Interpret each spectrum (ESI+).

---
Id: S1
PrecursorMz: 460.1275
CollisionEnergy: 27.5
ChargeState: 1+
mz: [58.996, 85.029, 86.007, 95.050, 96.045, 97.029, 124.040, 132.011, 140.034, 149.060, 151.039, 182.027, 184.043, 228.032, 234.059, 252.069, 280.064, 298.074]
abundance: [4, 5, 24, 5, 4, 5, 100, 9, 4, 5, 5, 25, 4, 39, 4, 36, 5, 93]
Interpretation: Likely formula C19H25NO10S ([M+H]+, ion C19H26NO10S+). Likely class: Carboxylic acids and derivatives. Confidence 0.97.
Peak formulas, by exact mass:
  85.029: C4H5O2+
  86.007: C3H4NS+
  95.050: C6H7O+
  96.045: C5H6NO+
  97.029: C5H5O2+
  124.040: C6H6NO2+
  132.011: C4H6NO2S+
  140.034: C6H6NO3+
  149.060: C9H9O2+
  151.039: C8H7O3+
  182.027: C8H8NO2S+
  184.043: C8H10NO2S+
  228.032: C9H10NO4S+
  234.059: C12H12NO2S+
  252.069: C12H14NO3S+
  280.064: C13H14NO4S+ (C6H12O6 lost)
  298.074: C13H16NO5S+ (C6H10O5 lost)
Ranked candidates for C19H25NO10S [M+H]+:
  C=CC1C(OC2OC(CO)C(O)C(O)C2O)OC=C2C(=O)N3C(CC21)SCC3C(=O)O (in silico): 0.22
  none of these: 0.78

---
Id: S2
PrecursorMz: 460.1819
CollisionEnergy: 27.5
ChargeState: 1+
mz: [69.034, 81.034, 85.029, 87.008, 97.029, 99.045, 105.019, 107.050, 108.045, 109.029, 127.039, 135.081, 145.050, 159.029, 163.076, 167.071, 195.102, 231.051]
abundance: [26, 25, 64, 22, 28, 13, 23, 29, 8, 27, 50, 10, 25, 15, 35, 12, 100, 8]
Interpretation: Likely formula C20H26O11 ([M+NH4]+, ion C20H30NO11+). Confidence 0.99.
Peak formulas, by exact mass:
  69.034: C4H5O+
  81.034: C5H5O+
  85.029: C4H5O2+
  87.008: C3H3O3+
  97.029: C5H5O2+
  99.045: C5H7O2+
  105.019: C3H5O4+
  107.050: C7H7O+
  109.029: C6H5O2+
  127.039: C6H7O3+
  135.081: C9H11O+
  145.050: C6H9O4+
  159.029: C6H7O5+
  163.076: C10H11O2+
  167.071: C9H11O3+
  195.102: C11H15O3+
  231.051: C9H11O7+
Ranked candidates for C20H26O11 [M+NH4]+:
  C=CCc1cc(OC)c(OC2OC(COC(=O)CC(=O)O)C(O)C(O)C2O)c(OC)c1 (in silico): 0.11
  none of these: 0.89

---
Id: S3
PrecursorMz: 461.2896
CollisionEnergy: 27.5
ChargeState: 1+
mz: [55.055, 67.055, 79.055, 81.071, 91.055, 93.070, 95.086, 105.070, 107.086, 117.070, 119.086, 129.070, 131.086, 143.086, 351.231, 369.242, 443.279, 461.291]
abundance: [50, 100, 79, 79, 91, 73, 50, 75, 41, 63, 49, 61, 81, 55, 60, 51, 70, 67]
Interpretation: The ion is C27H41O6+. Confidence 0.99.
Peak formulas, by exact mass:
  55.055: C4H7+
  67.055: C5H7+
  79.055: C6H7+
  81.071: C6H9+
  91.055: C7H7+
  93.070: C7H9+
  95.086: C7H11+
  105.070: C8H9+
  107.086: C8H11+
  117.070: C9H9+
  119.086: C9H11+
  129.070: C10H9+
  131.086: C10H11+
  143.086: C11H11+
  443.279: C27H39O5+ (H2O lost)
  461.291: C27H41O6+ precursor

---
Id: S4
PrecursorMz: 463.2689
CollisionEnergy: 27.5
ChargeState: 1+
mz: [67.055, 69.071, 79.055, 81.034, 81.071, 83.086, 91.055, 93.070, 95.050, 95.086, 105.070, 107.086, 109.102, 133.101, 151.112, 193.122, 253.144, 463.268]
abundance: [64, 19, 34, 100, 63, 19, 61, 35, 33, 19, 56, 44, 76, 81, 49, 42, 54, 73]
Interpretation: The ion is C26H39O7+. Confidence 0.93.
Peak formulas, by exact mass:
  67.055: C5H7+
  69.071: C5H9+
  79.055: C6H7+
  81.034: C5H5O+
  81.071: C6H9+
  83.086: C6H11+
  91.055: C7H7+
  93.070: C7H9+
  95.050: C6H7O+
  95.086: C7H11+
  105.070: C8H9+
  107.086: C8H11+
  109.102: C8H13+
  133.101: C10H13+
  151.112: C10H15O+
  193.122: C12H17O2+
  253.144: C14H21O4+
  463.268: C26H39O7+ precursor

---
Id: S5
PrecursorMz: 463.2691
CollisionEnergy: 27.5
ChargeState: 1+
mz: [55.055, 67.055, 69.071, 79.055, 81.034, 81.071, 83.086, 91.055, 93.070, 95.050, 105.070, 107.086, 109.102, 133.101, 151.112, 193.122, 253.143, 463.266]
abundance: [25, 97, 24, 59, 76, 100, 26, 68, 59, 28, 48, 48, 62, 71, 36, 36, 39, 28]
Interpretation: The ion is C26H39O7+. Confidence 0.93.
Peak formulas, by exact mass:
  55.055: C4H7+
  67.055: C5H7+
  69.071: C5H9+
  79.055: C6H7+
  81.034: C5H5O+
  81.071: C6H9+
  83.086: C6H11+
  91.055: C7H7+
  93.070: C7H9+
  95.050: C6H7O+
  105.070: C8H9+
  107.086: C8H11+
  109.102: C8H13+
  133.101: C10H13+
  151.112: C10H15O+
  193.122: C12H17O2+
  253.143: C14H21O4+
  463.266: C26H39O7+ precursor

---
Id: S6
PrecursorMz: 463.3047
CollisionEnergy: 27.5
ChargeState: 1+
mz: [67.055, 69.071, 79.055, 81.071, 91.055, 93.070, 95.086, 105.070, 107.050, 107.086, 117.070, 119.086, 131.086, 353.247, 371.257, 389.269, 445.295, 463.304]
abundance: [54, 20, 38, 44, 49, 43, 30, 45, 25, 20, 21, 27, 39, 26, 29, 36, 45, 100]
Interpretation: The ion is C27H43O6+. Confidence 0.93.
Peak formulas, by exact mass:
  67.055: C5H7+
  69.071: C5H9+
  79.055: C6H7+
  81.071: C6H9+
  91.055: C7H7+
  93.070: C7H9+
  95.086: C7H11+
  105.070: C8H9+
  107.050: C7H7O+
  107.086: C8H11+
  117.070: C9H9+
  119.086: C9H11+
  131.086: C10H11+
  389.269: C24H37O4+ (C3H6O2 lost)
  445.295: C27H41O5+ (H2O lost)
  463.304: C27H43O6+ precursor

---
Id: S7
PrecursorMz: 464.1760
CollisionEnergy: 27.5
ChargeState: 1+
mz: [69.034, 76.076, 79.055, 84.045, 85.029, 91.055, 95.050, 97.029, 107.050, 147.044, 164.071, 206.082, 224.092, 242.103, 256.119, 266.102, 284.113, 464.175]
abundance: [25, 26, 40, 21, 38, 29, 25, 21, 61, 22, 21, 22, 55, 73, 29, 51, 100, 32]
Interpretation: Best ion formula, uncertain: C19H30NO12+. Confidence 0.89.
Peak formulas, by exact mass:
  69.034: C4H5O+
  76.076: C3H10NO+
  79.055: C6H7+
  84.045: C4H6NO+
  85.029: C4H5O2+
  91.055: C7H7+
  95.050: C6H7O+
  97.029: C5H5O2+
  107.050: C7H7O+
  147.044: C9H7O2+
  164.071: C9H10NO2+
  206.082: C11H12NO3+
  224.092: C11H14NO4+
  242.103: C11H16NO5+
  256.119: C12H18NO5+
  266.102: C13H16NO5+ (C6H14O7 lost)
  284.113: C13H18NO6+ (C6H12O6 lost)
  464.175: C19H30NO12+ precursor

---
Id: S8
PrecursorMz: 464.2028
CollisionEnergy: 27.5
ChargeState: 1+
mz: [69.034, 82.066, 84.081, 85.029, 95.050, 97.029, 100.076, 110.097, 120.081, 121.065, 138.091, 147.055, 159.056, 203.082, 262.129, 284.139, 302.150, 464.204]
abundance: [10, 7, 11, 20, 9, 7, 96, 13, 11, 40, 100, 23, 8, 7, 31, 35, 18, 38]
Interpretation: Likely formula C22H29N3O8 ([M+H]+, ion C22H30N3O8+). Likely class: Diazanaphthalenes. Confidence 0.99.
Peak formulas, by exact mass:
  69.034: C4H5O+
  82.066: C5H8N+
  84.081: C5H10N+
  85.029: C4H5O2+
  95.050: C6H7O+
  97.029: C5H5O2+
  100.076: C5H10NO+
  110.097: C7H12N+
  120.081: C8H10N+
  121.065: C8H9O+
  138.091: C8H12NO+
  147.055: C8H7N2O+
  159.056: C9H7N2O+
  203.082: C11H11N2O2+
  262.129: C11H20NO6+
  284.139: C16H18N3O2+ (C6H12O6 lost)
  302.150: C16H20N3O3+ (C6H10O5 lost)
  464.204: C22H30N3O8+ precursor
Ranked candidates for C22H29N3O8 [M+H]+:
  O=C(CC1NCCCC1OC1OC(CO)C(O)C(O)C1O)Cn1cnc2ccccc2c1=O (in silico): 0.19
  none of these: 0.81

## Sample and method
Species named by the depositors: Hydrangea macrophylla
Acquired on: Q Exactive
Title: Reference metabolome of Hydrangea macrophylla, several tissues, redundant spectra removed
